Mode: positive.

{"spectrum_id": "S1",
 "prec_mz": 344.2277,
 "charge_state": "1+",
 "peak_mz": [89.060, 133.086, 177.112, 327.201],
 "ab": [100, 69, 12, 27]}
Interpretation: C14H30O8, seen as [M+NH4]+; assigned to heptaethylene glycol, OCCOCCOCCOCCOCCOCCOCCO. Likely class: Organooxygen compounds. Estimated probability 0.96. It comes off at 2.2 min.
Fragment ions: 177.112: C8H17O4+ (loss of C6H17NO4) | 133.086: C6H13O3+ | 89.060: C4H9O2+
Ranked candidates for C14H30O8 [M+NH4]+: heptaethylene glycol, OCCOCCOCCOCCOCCOCCOCCO 0.96 | not listed 0.04

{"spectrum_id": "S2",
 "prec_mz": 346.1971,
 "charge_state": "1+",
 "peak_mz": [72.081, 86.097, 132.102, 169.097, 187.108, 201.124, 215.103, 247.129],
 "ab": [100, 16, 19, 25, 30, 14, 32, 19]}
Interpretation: Likely formula C15H27N3O6 ([M+H]+, ion C15H28N3O6+). Estimated probability 0.98. It comes off at 2.3 min.
Fragment ions: 247.129: C10H19N2O5+ (loss of C5H9NO) | 215.103: C9H15N2O4+ (loss of C6H13NO2) | 201.124: C9H17N2O3+ (loss of C6H11NO3) | 187.108: C8H15N2O3+ (loss of C7H13NO3) | 169.097: C8H13N2O2+ (loss of C7H15NO4) | 132.102: C6H14NO2+ | 86.097: C5H12N+ | 72.081: C4H10N+
Ranked candidates for C15H27N3O6 [M+H]+: Val-Asp-Ile, CCC(C)C(NC(=O)C(CC(=O)O)NC(=O)C(N)C(C)C)C(=O)O 0.09 | Val-Asp-Leu, CC(C)CC(NC(=O)C(CC(=O)O)NC(=O)C(N)C(C)C)C(=O)O 0.07 | not listed 0.84

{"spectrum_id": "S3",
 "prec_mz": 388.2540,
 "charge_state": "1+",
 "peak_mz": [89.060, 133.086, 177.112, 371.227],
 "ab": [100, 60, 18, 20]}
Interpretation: C16H34O9, seen as [M+NH4]+; assigned to Octaethylene glycol, OCCOCCOCCOCCOCCOCCOCCOCCO. Estimated probability 0.91. It comes off at 2.5 min.
Fragment ions: 371.227: C16H35O9+ (loss of NH3) | 177.112: C8H17O4+ | 133.086: C6H13O3+ | 89.060: C4H9O2+
Ranked candidates for C16H34O9 [M+NH4]+: Octaethylene glycol, OCCOCCOCCOCCOCCOCCOCCOCCO 0.91 | not listed 0.09

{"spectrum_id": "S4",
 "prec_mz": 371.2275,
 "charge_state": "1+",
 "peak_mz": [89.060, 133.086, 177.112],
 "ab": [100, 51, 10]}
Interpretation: The ion is C16H35O9+. Likely class: Organooxygen compounds. Estimated probability 0.99. It comes off at 2.5 min.
Fragment ions: 177.112: C8H17O4+ (loss of C8H18O5) | 133.086: C6H13O3+ | 89.060: C4H9O2+

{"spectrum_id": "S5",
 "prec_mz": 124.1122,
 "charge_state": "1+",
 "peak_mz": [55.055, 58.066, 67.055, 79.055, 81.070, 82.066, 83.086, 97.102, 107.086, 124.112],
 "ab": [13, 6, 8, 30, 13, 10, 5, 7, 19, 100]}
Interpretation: The ion is C8H14N+. Estimated probability 0.95. It comes off at 2.6 min.
Fragment ions: 124.112: precursor | 107.086: C8H11+ (loss of NH3) | 97.102: C7H13+ (loss of HCN) | 83.086: C6H11+ (loss of C2H3N) | 82.066: C5H8N+ (loss of C3H6) | 81.070: C6H9+ (loss of C2H5N) | 79.055: C6H7+ (loss of C2H7N) | 67.055: C5H7+ (loss of C3H7N) | 58.066: C3H8N+ (loss of C5H6) | 55.055: C4H7+ (loss of C4H7N)

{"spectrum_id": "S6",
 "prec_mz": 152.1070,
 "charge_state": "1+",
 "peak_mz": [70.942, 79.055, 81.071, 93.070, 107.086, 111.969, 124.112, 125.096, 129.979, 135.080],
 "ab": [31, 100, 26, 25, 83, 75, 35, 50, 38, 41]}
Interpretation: The ion is C9H14NO+. This ion alone may not settle the call. Estimated probability 0.98. It comes off at 2.6 min.
Fragment ions: 135.080: C9H11O+ (loss of NH3) | 125.096: C8H13O+ (loss of HCN) | 124.112: C8H14N+ (loss of CO) | 107.086: C8H11+ (loss of CH3NO) | 93.070: C7H9+ (loss of C2H5NO) | 81.071: C6H9+ (loss of C3H5NO) | 79.055: C6H7+ (loss of C3H7NO)

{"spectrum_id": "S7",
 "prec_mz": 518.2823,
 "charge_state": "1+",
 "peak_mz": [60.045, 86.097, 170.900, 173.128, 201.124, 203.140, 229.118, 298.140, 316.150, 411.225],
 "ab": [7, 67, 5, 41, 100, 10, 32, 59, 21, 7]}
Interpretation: Likely formula C22H39N5O9 ([M+H]+, ion C22H40N5O9+). Estimated probability 0.99. It comes off at 2.7 min.
Fragment ions: 411.225: C19H31N4O6+ (loss of C3H9NO3) | 316.150: C13H22N3O6+ | 298.140: C13H20N3O5+ | 229.118: C10H17N2O4+ | 203.140: C9H19N2O3+ | 201.124: C9H17N2O3+ | 173.128: C8H17N2O2+ | 86.097: C5H12N+ | 60.045: C2H6NO+

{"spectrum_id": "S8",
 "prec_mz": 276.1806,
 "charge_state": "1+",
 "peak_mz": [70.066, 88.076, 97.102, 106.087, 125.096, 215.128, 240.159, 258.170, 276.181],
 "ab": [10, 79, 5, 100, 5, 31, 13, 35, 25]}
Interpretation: Likely formula C13H25NO5 ([M+H]+, ion C13H26NO5+). Estimated probability 1.00. It comes off at 2.7 min.
Fragment ions: 276.181: precursor | 258.170: C13H24NO4+ (loss of H2O) | 240.159: C13H22NO3+ (loss of 2 H2O) | 215.128: C11H19O4+ (loss of C2H7NO) | 125.096: C8H13O+ (loss of C5H13NO4) | 106.087: C4H12NO2+ (loss of C9H14O3) | 97.102: C7H13+ (loss of C6H13NO5) | 88.076: C4H10NO+ (loss of C9H16O4) | 70.066: C4H8N+
Ranked candidates for C13H25NO5 [M+H]+: O=C(O)CCCCCCCC(=O)OCCNCCO (in silico) 0.19 | O=C(O)CCCCCCCC(=O)N(CCO)CCO (in silico) 0.05 | not listed 0.76

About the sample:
Source: Rattus norvegicus
Acquired on: Q Exactive
Preparation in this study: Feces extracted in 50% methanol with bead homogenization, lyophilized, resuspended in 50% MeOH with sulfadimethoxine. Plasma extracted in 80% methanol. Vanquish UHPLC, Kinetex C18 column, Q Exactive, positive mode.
Extract: methanol-water methanol-water (4:1)
Strain: Sprague Dawley
Material: blood plasma
Sleep: sleep deprivation
Latitude and longitude as deposited: 42.06 N, 87.67 W
Method: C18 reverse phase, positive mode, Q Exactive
Treatment: prebiotic diet (GOS and polydextrose)
Time: time point 4
Study: ONR Primary - Stool and Plasma
